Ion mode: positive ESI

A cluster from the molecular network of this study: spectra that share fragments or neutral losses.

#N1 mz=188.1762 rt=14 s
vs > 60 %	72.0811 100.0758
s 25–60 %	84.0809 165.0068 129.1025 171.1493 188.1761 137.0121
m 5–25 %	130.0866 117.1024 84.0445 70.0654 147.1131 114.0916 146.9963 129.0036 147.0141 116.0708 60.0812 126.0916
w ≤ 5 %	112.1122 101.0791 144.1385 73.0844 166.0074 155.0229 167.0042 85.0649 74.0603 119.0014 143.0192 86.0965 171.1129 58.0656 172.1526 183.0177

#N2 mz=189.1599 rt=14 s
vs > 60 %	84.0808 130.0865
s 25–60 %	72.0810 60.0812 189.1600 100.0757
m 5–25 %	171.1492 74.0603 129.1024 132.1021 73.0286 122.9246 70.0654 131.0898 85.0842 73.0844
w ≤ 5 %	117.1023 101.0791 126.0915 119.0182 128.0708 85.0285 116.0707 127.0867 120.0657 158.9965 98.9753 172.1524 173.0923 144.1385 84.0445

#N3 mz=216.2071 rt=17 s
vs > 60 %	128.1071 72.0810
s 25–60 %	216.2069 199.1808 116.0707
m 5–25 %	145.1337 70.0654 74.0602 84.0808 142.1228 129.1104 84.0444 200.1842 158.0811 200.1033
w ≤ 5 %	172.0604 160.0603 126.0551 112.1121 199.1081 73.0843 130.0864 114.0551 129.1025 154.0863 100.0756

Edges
N1 to N3: +28.0309, +C2H4
N1 to N2: +0.9837, +O -HN

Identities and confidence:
N1: Fragments: 100.0758 C5H10NO+, 84.0809 C5H10N+, 72.0811 C4H10N+. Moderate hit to N1-Acetylspermidine, CC(=O)NCCCNCCCCN; C9H21N3O as [M+H]+. The formula is firmer than the structure.
N3: C11H26N3O+; most likely C11H25N3O as [M+H]+. No structure assigned. Class: Carboximidic acids and derivatives.
N2: analog of N1 with +O -HN: C9H20N2O2 as [M+H]+ (level 3). Reads as NH replaced by O (such as amide to acid).
